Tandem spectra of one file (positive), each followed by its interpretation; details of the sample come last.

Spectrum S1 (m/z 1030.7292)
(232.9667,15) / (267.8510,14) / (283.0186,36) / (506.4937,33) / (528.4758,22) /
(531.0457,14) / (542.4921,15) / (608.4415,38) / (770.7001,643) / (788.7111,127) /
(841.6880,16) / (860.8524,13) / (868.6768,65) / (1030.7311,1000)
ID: Unassigned. Observed at 792 s.

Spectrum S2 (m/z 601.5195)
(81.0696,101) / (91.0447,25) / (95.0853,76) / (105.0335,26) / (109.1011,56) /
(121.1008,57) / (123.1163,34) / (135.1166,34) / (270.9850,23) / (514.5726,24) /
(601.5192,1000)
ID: Main product ions: 135.1166 C10H15+, 123.1163 C9H15+, 121.1008 C9H13+, 109.1011 C8H13+, 95.0853 C7H11+, 81.0696 C6H9+. Tentative composition C39H69O4+. Observed at 792 s.

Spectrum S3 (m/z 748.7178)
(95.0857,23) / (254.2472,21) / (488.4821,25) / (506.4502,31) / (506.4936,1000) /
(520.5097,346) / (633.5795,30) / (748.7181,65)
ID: Peaks explained: 520.5097 C34H66NO2+, 506.4936 C33H64NO2+. Ion formula C48H94NO4+; adduct and structure open. Confidence 0.96. Observed at 792 s.

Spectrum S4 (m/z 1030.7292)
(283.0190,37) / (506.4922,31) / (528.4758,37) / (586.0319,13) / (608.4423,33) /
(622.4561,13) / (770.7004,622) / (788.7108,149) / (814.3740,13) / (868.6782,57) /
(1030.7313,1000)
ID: Unassigned. Observed at 795 s.

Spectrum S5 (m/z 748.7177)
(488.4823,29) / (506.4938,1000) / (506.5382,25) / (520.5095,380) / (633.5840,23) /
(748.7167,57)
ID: Fragment formulas: 520.5095 C34H66NO2+, 506.4938 C33H64NO2+. Ion formula C48H94NO4+; adduct and structure open. Confidence 0.96. Observed at 796 s.

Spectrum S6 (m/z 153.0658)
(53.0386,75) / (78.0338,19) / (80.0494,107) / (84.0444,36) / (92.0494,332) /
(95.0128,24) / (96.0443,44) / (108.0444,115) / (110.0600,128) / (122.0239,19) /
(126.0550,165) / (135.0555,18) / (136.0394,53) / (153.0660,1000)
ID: Fragment formulas: 126.0550 C6H8NO2+, 110.0600 C6H8NO+, 92.0494 C6H6N+. N1-Methyl-2-pyridone-5-carboxamide, Cn1cc(C(N)=O)ccc1=O or a close isomer (C7H8N2O2, [M+H]+). Confidence 0.97. Observed at 796 s.
Candidates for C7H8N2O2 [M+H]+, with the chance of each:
  N1-Methyl-2-pyridone-5-carboxamide, Cn1cc(C(N)=O)ccc1=O, p=0.48
  not listed, p=0.52

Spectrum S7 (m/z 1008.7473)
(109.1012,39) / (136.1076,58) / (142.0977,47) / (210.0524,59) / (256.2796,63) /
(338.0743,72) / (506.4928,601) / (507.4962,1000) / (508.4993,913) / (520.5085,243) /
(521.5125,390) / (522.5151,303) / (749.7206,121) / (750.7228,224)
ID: No confident match or formula. Observed at 797 s.

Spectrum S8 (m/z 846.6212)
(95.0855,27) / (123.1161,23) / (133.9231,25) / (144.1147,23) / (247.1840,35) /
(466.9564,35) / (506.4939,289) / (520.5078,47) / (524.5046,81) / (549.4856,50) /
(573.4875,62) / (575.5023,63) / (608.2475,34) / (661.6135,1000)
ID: Main product ions: 661.6135 C43H81O4+, 575.5023 C37H67O4+, 524.5046 C33H66NO3+, 506.4939 C33H64NO2+. Level 3: PS 40:1 | C46H88NO10P | [M+H]+. Observed at 797 s.

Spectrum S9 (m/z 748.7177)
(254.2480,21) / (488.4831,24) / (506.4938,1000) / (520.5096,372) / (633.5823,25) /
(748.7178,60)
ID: Fragments: 520.5096 C34H66NO2+, 506.4938 C33H64NO2+. Ion formula C48H94NO4+; adduct and structure open. Confidence 0.96. Observed at 798 s.

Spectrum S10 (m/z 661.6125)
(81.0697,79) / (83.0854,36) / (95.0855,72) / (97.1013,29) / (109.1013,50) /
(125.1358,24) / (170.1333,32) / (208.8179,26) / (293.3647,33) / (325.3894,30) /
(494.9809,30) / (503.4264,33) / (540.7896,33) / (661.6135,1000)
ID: Main product ions: 109.1013 C8H13+, 95.0855 C7H11+, 83.0854 C6H11+, 81.0697 C6H9+. Ion formula C43H81O4+; adduct and structure open. Confidence 0.91. Observed at 799 s.

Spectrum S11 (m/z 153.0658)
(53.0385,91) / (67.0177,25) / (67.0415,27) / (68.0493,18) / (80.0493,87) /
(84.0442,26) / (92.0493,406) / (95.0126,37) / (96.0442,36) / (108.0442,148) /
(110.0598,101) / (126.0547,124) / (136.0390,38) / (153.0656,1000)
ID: C7H8N2O2, [M+H]+: Cn1ccc(=O)c(C(=N)O)c1 or an isomer (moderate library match). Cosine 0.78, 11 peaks. Observed at 799 s.

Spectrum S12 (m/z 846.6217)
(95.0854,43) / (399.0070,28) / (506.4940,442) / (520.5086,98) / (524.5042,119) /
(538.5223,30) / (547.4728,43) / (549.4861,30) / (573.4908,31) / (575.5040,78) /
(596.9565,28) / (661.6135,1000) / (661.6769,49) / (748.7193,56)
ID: Assigned ions: 661.6135 C43H81O4+, 524.5042 C33H66NO3+, 506.4940 C33H64NO2+. Lipid: PS 40:1 (C46H88NO10P, [M+H]+). Only the total of carbons and double bonds is known. Observed at 801 s.

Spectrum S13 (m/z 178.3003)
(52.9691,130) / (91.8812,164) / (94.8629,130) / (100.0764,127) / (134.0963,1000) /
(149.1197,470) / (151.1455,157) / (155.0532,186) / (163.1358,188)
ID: Not annotated. Observed at 802 s.

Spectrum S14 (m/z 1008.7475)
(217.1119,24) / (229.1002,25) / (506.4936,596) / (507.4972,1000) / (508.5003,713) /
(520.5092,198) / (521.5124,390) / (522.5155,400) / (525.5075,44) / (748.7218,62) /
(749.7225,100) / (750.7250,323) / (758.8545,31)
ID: No annotation. Observed at 804 s.

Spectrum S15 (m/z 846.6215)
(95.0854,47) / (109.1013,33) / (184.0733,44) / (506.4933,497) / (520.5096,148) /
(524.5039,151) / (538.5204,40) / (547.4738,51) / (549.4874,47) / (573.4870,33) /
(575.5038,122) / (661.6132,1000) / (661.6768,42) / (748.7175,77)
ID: Fragments: 661.6132 C43H81O4+, 506.4933 C33H64NO2+. Level 3: PS 40:1 | C46H88NO10P | [M+H]+. Only the total of carbons and double bonds is known. Observed at 804 s.

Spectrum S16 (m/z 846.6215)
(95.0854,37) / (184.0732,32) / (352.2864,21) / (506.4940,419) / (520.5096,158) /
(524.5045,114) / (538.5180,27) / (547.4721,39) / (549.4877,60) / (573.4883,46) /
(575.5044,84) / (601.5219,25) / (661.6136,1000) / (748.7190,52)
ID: Peaks explained: 661.6136 C43H81O4+, 506.4940 C33H64NO2+. Lipid: PS 40:1 (C46H88NO10P, [M+H]+). Observed at 808 s.

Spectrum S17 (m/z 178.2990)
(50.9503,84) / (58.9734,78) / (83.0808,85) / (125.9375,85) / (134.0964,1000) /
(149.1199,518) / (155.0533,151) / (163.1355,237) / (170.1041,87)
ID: Not annotated. Observed at 810 s.

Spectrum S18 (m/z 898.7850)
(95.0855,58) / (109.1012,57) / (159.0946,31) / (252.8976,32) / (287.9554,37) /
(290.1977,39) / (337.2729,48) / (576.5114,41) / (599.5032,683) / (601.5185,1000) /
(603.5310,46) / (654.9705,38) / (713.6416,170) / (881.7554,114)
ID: Assigned ions: 713.6416 C47H85O4+, 601.5185 C39H69O4+, 599.5032 C39H67O4+, 95.0855 C7H11+. triacylglycerol; TG 54:5; C57H100O6; [M+NH4]+. Only the total of carbons and double bonds is known. Observed at 811 s.

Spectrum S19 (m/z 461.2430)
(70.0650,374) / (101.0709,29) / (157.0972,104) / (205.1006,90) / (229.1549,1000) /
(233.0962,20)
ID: Peaks explained: 229.1549 C11H21N2O3+, 157.0972 C7H13N2O2+, 70.0650 C4H8N+. Ion formula C20H37N4O6S+; adduct and structure open. Confidence 1.00. Observed at 812 s.

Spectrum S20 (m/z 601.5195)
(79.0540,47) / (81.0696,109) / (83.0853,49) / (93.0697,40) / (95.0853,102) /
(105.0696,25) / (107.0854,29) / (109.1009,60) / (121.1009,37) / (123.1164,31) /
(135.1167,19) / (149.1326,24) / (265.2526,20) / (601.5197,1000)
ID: Fragments: 109.1009 C8H13+, 95.0853 C7H11+, 93.0697 C7H9+, 83.0853 C6H11+, 81.0696 C6H9+, 79.0540 C6H7+. Ion formula C39H69O4+; adduct and structure open. Confidence 1.00. Observed at 813 s.

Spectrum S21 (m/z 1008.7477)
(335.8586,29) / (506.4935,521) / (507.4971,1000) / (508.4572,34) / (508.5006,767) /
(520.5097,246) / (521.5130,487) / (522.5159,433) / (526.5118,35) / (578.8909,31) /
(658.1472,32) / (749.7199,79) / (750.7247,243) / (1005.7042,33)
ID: Unknown. Observed at 813 s.

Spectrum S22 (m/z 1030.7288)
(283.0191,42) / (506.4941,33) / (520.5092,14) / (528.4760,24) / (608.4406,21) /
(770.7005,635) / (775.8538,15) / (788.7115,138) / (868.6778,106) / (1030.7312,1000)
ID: Not annotated. Observed at 815 s.

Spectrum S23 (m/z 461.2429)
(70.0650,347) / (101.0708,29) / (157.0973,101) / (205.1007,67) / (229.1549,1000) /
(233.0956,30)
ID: Fragment formulas: 229.1549 C11H21N2O3+, 70.0650 C4H8N+. Ion formula C20H37N4O6S+; adduct and structure open. Class: Carboxylic acids and derivatives. Confidence 1.00. Observed at 815 s.

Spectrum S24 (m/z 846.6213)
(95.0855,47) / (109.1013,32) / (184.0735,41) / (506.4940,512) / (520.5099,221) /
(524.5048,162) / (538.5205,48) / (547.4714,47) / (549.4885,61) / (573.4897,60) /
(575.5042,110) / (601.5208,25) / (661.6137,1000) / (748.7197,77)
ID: Fragment formulas: 661.6137 C43H81O4+, 524.5048 C33H66NO3+, 520.5099 C34H66NO2+, 506.4940 C33H64NO2+. Fragments are those of a phosphatidylserine. Mass fits PS 40:1, C46H88NO10P, as [M+H]+. Observed at 815 s.

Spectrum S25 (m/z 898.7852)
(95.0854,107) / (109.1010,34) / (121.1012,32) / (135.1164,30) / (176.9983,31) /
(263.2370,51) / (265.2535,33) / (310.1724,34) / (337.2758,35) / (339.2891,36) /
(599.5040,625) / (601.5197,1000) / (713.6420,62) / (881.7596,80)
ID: Main product ions: 601.5197 C39H69O4+, 599.5040 C39H67O4+, 95.0854 C7H11+. Level 3: TG 54:5 | C57H100O6 | [M+NH4]+. Observed at 816 s.

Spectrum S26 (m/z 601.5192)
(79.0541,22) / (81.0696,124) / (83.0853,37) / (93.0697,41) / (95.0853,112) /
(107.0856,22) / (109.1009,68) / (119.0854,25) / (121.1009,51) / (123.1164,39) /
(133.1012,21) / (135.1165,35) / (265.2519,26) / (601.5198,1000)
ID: Fragments: 95.0853 C7H11+, 81.0696 C6H9+. Ion formula C39H69O4+; adduct and structure open. Confidence 1.00. Possibly an in-source product of S25. Observed at 817 s.

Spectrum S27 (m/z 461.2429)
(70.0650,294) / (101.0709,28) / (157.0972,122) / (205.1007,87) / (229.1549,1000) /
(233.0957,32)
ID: Fragments: 229.1549 C11H21N2O3+, 70.0650 C4H8N+. Ion formula C20H37N4O6S+; adduct and structure open. Confidence 1.00. Observed at 819 s.

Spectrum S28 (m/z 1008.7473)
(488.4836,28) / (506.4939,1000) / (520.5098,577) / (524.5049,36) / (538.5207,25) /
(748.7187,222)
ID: Not annotated. Observed at 820 s.

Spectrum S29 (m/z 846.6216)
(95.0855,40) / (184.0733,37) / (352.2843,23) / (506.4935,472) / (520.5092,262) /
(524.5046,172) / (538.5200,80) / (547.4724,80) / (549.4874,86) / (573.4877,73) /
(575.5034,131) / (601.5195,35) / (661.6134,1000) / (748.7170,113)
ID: Assigned ions: 661.6134 C43H81O4+, 520.5092 C34H66NO2+, 506.4935 C33H64NO2+. Lipid: PS 40:1 (C46H88NO10P, [M+H]+). Sum composition; the individual chains are not resolved. Observed at 821 s.

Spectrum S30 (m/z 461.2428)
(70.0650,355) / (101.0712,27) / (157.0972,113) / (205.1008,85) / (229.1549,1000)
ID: Fragment formulas: 229.1549 C11H21N2O3+, 157.0972 C7H13N2O2+, 70.0650 C4H8N+. Ion formula C20H37N4O6S+; adduct and structure open. Confidence 1.00. Observed at 822 s.

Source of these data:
Mass spectrometer: Orbitrap Fusion Lumos
Preparation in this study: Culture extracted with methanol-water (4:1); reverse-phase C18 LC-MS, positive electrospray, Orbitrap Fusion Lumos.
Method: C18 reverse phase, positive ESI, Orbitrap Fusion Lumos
Run type: pooled QC
Title: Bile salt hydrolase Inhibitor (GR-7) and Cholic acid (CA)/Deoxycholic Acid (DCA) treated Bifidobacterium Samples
Keywords: Bifidobacterium, Bile Acids, GR-7
Repository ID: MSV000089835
